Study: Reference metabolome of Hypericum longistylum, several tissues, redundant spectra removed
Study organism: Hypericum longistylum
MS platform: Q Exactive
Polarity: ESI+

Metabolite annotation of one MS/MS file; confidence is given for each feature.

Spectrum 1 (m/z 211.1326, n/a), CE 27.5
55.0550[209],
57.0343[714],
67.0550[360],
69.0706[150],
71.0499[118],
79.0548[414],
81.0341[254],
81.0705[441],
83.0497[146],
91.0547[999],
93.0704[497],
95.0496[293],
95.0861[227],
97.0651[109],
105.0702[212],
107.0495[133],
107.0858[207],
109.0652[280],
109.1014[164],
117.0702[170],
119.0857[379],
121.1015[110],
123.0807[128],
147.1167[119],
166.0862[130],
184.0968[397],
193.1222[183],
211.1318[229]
The ion is C12H19O3+.
Peak formulas, by exact mass: m/z 211.1318 precursor | m/z 193.1222 C12H17O2+ (loss of H2O) | m/z 147.1167 C11H15+ (loss of CH2O2 + H2O) | m/z 123.0807 C8H11O+ (loss of C4H8O2) | m/z 121.1015 C9H13+ (loss of C3H6O3) | m/z 119.0857 C9H11+ (loss of C3H8O3) | m/z 117.0702 C9H9+ (loss of C3H10O3) | m/z 109.1014 C8H13+ (loss of C4H6O3) | m/z 109.0652 C7H9O+ (loss of C5H10O2) | m/z 107.0858 C8H11+ (loss of C4H8O3) | m/z 107.0495 C7H7O+ (loss of C5H12O2) | m/z 105.0702 C8H9+ (loss of C4H10O3) | m/z 97.0651 C6H9O+ (loss of C6H10O2) | m/z 95.0861 C7H11+ (loss of C5H8O3) | m/z 95.0496 C6H7O+ (loss of C6H12O2) | m/z 93.0704 C7H9+ (loss of C5H10O3) | m/z 91.0547 C7H7+ (loss of C5H12O3) | m/z 83.0497 C5H7O+ (loss of C7H12O2) | m/z 81.0705 C6H9+ (loss of C6H10O3) | m/z 81.0341 C5H5O+ (loss of C7H14O2) | m/z 79.0548 C6H7+ (loss of C6H12O3) | m/z 71.0499 C4H7O+ (loss of C8H12O2) | m/z 69.0706 C5H9+ (loss of C7H10O3) | m/z 67.0550 C5H7+ (loss of C7H12O3) | m/z 57.0343 C3H5O+ (loss of C9H14O2) | m/z 55.0550 C4H7+ (loss of C8H12O3)

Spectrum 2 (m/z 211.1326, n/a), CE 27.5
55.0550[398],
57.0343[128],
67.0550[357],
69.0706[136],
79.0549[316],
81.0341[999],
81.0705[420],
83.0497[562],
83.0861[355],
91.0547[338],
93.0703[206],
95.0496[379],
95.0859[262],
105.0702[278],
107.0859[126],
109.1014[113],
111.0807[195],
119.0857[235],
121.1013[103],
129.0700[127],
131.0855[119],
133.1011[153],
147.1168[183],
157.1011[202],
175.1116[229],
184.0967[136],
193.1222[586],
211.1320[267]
The ion is C12H19O3+.
Peak formulas, by exact mass: m/z 211.1320 precursor | m/z 193.1222 C12H17O2+ (loss of H2O) | m/z 175.1116 C12H15O+ (loss of 2 H2O) | m/z 157.1011 C12H13+ (loss of 3 H2O) | m/z 147.1168 C11H15+ (loss of CH2O2 + H2O) | m/z 133.1011 C10H13+ (loss of C2H6O3) | m/z 131.0855 C10H11+ (loss of C2H8O3) | m/z 129.0700 C10H9+ (loss of C2H10O3) | m/z 121.1013 C9H13+ (loss of C3H6O3) | m/z 119.0857 C9H11+ (loss of C3H8O3) | m/z 111.0807 C7H11O+ (loss of C5H8O2) | m/z 109.1014 C8H13+ (loss of C4H6O3) | m/z 107.0859 C8H11+ (loss of C4H8O3) | m/z 105.0702 C8H9+ (loss of C4H10O3) | m/z 95.0859 C7H11+ (loss of C5H8O3) | m/z 95.0496 C6H7O+ (loss of C6H12O2) | m/z 93.0703 C7H9+ (loss of C5H10O3) | m/z 91.0547 C7H7+ (loss of C5H12O3) | m/z 83.0861 C6H11+ (loss of C6H8O3) | m/z 83.0497 C5H7O+ (loss of C7H12O2) | m/z 81.0705 C6H9+ (loss of C6H10O3) | m/z 81.0341 C5H5O+ (loss of C7H14O2) | m/z 79.0549 C6H7+ (loss of C6H12O3) | m/z 69.0706 C5H9+ (loss of C7H10O3) | m/z 67.0550 C5H7+ (loss of C7H12O3) | m/z 57.0343 C3H5O+ (loss of C9H14O2) | m/z 55.0550 C4H7+ (loss of C8H12O3)
Candidates for C12H18O3 [M+H]+, with the chance of each: 2-furan-octanoic acid, O=C(O)CCCCCCCc1ccco1: 47% | not listed: 53%

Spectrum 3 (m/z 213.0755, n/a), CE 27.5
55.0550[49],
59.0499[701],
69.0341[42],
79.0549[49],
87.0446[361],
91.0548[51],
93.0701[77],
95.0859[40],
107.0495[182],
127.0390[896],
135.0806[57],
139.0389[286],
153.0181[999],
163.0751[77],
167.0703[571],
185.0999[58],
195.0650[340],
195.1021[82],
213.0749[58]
C10H13O5+; most likely C10H12O5 as [M+H]+. No structure assigned.
Peak formulas, by exact mass: m/z 213.0749 precursor | m/z 195.0650 C10H11O4+ (loss of H2O) | m/z 167.0703 C9H11O3+ (loss of CH2O2) | m/z 153.0181 C7H5O4+ (loss of C3H8O) | m/z 139.0389 C7H7O3+ (loss of C3H6O2) | m/z 135.0806 C9H11O+ (loss of CH2O4) | m/z 127.0390 C6H7O3+ (loss of C4H6O2) | m/z 107.0495 C7H7O+ (loss of C3H6O4) | m/z 95.0859 C7H11+ (loss of C3H2O5) | m/z 93.0701 C7H9+ (loss of C3H4O5) | m/z 91.0548 C7H7+ (loss of C3H6O5) | m/z 87.0446 C4H7O2+ (loss of C6H6O3) | m/z 79.0549 C6H7+ (loss of C4H6O5) | m/z 69.0341 C4H5O+ (loss of C6H8O4) | m/z 59.0499 C3H7O+ (loss of C7H6O4) | m/z 55.0550 C4H7+ (loss of C6H6O5)
Candidates for C10H12O5 [M+H]+, with the chance of each: CC(CO)C(=O)c1c(O)cc(O)cc1O (in silico): 12% | CCC(O)C(=O)c1c(O)cc(O)cc1O (in silico): 8% | not listed: 80%

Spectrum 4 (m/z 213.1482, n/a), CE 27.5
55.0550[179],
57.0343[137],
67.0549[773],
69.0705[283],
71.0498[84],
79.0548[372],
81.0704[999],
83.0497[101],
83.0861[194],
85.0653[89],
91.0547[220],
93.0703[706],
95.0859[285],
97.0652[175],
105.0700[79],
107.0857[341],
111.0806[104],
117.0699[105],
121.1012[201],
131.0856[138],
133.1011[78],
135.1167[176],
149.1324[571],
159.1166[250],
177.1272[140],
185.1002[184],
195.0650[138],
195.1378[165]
The ion is C12H21O3+.
Peak formulas, by exact mass: m/z 195.1378 C12H19O2+ (loss of H2O) | m/z 177.1272 C12H17O+ (loss of 2 H2O) | m/z 159.1166 C12H15+ (loss of 3 H2O) | m/z 149.1324 C11H17+ (loss of CH2O2 + H2O) | m/z 135.1167 C10H15+ (loss of C2H6O3) | m/z 133.1011 C10H13+ (loss of C2H8O3) | m/z 131.0856 C10H11+ (loss of C2H10O3) | m/z 121.1012 C9H13+ (loss of C3H8O3) | m/z 117.0699 C9H9+ (loss of C3H12O3) | m/z 111.0806 C7H11O+ (loss of C5H10O2) | m/z 107.0857 C8H11+ (loss of C4H10O3) | m/z 105.0700 C8H9+ (loss of C4H12O3) | m/z 97.0652 C6H9O+ (loss of C6H12O2) | m/z 95.0859 C7H11+ (loss of C5H10O3) | m/z 93.0703 C7H9+ (loss of C5H12O3) | m/z 91.0547 C7H7+ (loss of C5H14O3) | m/z 85.0653 C5H9O+ (loss of C7H12O2) | m/z 83.0861 C6H11+ (loss of C6H10O3) | m/z 83.0497 C5H7O+ (loss of C7H14O2) | m/z 81.0704 C6H9+ (loss of C6H12O3) | m/z 79.0548 C6H7+ (loss of C6H14O3) | m/z 71.0498 C4H7O+ (loss of C8H14O2) | m/z 69.0705 C5H9+ (loss of C7H12O3) | m/z 67.0549 C5H7+ (loss of C7H14O3) | m/z 57.0343 C3H5O+ (loss of C9H16O2) | m/z 55.0550 C4H7+ (loss of C8H14O3)

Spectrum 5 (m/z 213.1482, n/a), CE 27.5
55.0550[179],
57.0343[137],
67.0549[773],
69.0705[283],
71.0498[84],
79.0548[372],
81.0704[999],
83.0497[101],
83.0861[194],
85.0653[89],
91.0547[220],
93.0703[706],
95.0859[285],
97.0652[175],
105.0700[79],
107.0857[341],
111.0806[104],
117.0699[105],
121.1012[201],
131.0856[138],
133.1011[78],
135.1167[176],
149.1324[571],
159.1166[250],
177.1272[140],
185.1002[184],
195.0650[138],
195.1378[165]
The ion is C12H21O3+.
Peak formulas, by exact mass: m/z 195.1378 C12H19O2+ (loss of H2O) | m/z 177.1272 C12H17O+ (loss of 2 H2O) | m/z 159.1166 C12H15+ (loss of 3 H2O) | m/z 149.1324 C11H17+ (loss of CH2O2 + H2O) | m/z 135.1167 C10H15+ (loss of C2H6O3) | m/z 133.1011 C10H13+ (loss of C2H8O3) | m/z 131.0856 C10H11+ (loss of C2H10O3) | m/z 121.1012 C9H13+ (loss of C3H8O3) | m/z 117.0699 C9H9+ (loss of C3H12O3) | m/z 111.0806 C7H11O+ (loss of C5H10O2) | m/z 107.0857 C8H11+ (loss of C4H10O3) | m/z 105.0700 C8H9+ (loss of C4H12O3) | m/z 97.0652 C6H9O+ (loss of C6H12O2) | m/z 95.0859 C7H11+ (loss of C5H10O3) | m/z 93.0703 C7H9+ (loss of C5H12O3) | m/z 91.0547 C7H7+ (loss of C5H14O3) | m/z 85.0653 C5H9O+ (loss of C7H12O2) | m/z 83.0861 C6H11+ (loss of C6H10O3) | m/z 83.0497 C5H7O+ (loss of C7H14O2) | m/z 81.0704 C6H9+ (loss of C6H12O3) | m/z 79.0548 C6H7+ (loss of C6H14O3) | m/z 71.0498 C4H7O+ (loss of C8H14O2) | m/z 69.0705 C5H9+ (loss of C7H12O3) | m/z 67.0549 C5H7+ (loss of C7H14O3) | m/z 57.0343 C3H5O+ (loss of C9H16O2) | m/z 55.0550 C4H7+ (loss of C8H14O3)
